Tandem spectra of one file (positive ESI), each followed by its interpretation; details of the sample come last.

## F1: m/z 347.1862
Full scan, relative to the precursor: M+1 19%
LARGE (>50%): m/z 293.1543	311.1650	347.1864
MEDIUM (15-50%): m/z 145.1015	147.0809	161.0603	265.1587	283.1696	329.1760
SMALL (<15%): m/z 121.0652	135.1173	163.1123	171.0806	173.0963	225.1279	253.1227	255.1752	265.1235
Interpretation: The ion is C20H27O5+. tR 4.2 min. Collision energy 30.
Peak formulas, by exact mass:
  121.0652 C8H9O+
  135.1173 C10H15+
  145.1015 C11H13+
  147.0809 C10H11O+
  161.0603 C10H9O2+
  163.1123 C11H15O+
  171.0806 C12H11O+
  173.0963 C12H13O+
  225.1279 C16H17O+
  253.1227 C17H17O2+ (loss of C3H10O3)
  255.1752 C18H23O+ (loss of C2H4O4)
  265.1235 C18H17O2+ (loss of C2H10O3)
  265.1587 C19H21O+ (loss of CH6O4)
  283.1696 C19H23O2+ (loss of CH2O2 + H2O)
  293.1543 C20H21O2+ (loss of 3 H2O)
  311.1650 C20H23O3+ (loss of 2 H2O)
  329.1760 C20H25O4+ (loss of H2O)
  347.1864 precursor

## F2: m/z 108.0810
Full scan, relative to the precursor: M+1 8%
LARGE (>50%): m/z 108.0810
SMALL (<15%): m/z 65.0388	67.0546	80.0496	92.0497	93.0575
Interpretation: The ion is C7H10N+. tR 4.2 min. Collision energy 30.
Peak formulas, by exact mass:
  65.0388 C5H5+ (loss of C2H5N)
  67.0546 C5H7+ (loss of C2H3N)
  80.0496 C5H6N+ (loss of C2H4)
  92.0497 C6H6N+ (loss of CH4)
  93.0575 C6H7N+•
  108.0810 precursor

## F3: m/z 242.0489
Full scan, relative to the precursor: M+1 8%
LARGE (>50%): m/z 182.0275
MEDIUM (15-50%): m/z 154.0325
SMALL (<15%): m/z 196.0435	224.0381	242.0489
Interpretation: The ion is C10H12NO4S+. tR 4.3 min. Collision energy 30.
Peak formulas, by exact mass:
  154.0325 C7H8NOS+ (loss of C3H4O3)
  182.0275 C8H8NO2S+ (loss of C2H4O2)
  196.0435 C9H10NO2S+ (loss of CH2O2)
  224.0381 C10H10NO3S+ (loss of H2O)
  242.0489 precursor

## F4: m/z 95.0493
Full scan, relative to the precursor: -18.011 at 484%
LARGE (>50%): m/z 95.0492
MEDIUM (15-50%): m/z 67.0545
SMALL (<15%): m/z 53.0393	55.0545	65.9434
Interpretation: The ion is C6H7O+. tR 4.3 min. Collision energy 30.
Peak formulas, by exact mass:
  53.0393 C4H5+ (loss of C2H2O)
  67.0545 C5H7+ (loss of CO)
  95.0492 precursor
Candidates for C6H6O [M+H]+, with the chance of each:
  3-methylpenta-1,2,4-trien-1-one, C=CC(C)=C=C=O (6%)
  3-methylpenta-1,3,4-trien-1-one, C=C=C(C)C=C=O (5%)
  2-methylcyclobuta-1,3-diene-1-carbaldehyde, CC1=C(C=O)C=C1 (4%)
  not listed (85%)

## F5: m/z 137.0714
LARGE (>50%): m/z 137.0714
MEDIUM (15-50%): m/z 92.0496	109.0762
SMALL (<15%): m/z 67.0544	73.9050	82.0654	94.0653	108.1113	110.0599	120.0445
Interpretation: The ion is C7H9N2O+. tR 4.3 min. Collision energy 30.
Peak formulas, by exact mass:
  67.0544 C5H7+ (loss of C2H2N2O)
  82.0654 C5H8N+ (loss of C2HNO)
  92.0496 C6H6N+ (loss of CH3NO)
  94.0653 C6H8N+ (loss of HNCO)
  109.0762 C6H9N2+ (loss of CO)
  110.0599 C6H8NO+ (loss of HCN)
  120.0445 C7H6NO+ (loss of NH3)
  137.0714 precursor

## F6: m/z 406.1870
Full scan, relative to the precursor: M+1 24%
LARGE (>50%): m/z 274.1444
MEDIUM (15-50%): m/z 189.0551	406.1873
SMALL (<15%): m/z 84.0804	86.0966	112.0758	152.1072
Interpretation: The ion is C21H28NO7+. tR 4.3 min. Collision energy 30.
Peak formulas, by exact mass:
  86.0966 C5H12N+
  189.0551 C11H9O3+
  274.1444 C16H20NO3+
  406.1873 precursor

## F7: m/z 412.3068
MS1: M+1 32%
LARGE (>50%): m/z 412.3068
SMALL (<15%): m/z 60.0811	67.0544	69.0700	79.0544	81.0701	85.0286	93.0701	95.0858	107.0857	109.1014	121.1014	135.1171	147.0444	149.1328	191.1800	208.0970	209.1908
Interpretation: CAR 16:2;O, C23H41NO5, [M+H]+; acylcarnitine by its class-specific fragments. The places of the oxygens and of any double bond are not determined. tR 4.4 min. Collision energy 30.
Peak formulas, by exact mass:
  60.0811 C3H10N+
  67.0544 C5H7+
  69.0700 C5H9+
  79.0544 C6H7+
  81.0701 C6H9+
  85.0286 C4H5O2+
  93.0701 C7H9+
  95.0858 C7H11+
  107.0857 C8H11+
  109.1014 C8H13+
  121.1014 C9H13+
  135.1171 C10H15+
  147.0444 C9H7O2+
  149.1328 C11H17+
  191.1800 C14H23+
  208.0970 C11H14NO3+
  209.1908 C14H25O+
  412.3068 precursor

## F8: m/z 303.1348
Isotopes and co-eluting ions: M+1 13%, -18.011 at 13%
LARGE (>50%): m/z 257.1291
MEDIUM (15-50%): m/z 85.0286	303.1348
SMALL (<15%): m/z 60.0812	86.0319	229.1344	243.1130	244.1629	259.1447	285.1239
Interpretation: Ion C16H19N2O4+, likely [M+H]+ of C16H18N2O4; structure open. tR 4.4 min. Collision energy 30.
Peak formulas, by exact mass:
  60.0812 C3H10N+
  85.0286 C4H5O2+
  229.1344 C14H17N2O+ (loss of C2H2O3)
  257.1291 C15H17N2O2+ (loss of CH2O2)
  285.1239 C16H17N2O3+ (loss of H2O)
  303.1348 precursor
Candidates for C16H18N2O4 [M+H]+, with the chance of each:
  C=CC1=C(C)C(=CC2=C(C)C(CCC(=O)O)C(=O)N2)NC1=O (11%)
  not listed (89%)

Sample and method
Source: Homo sapiens
Mass spectrometer: Thermo Q Exactive Plus Orbitrap
Material: jejunum lumen supernatant
Time: time point 16
Method: HILIC, positive mode
Sample: factor: Time point 16
Data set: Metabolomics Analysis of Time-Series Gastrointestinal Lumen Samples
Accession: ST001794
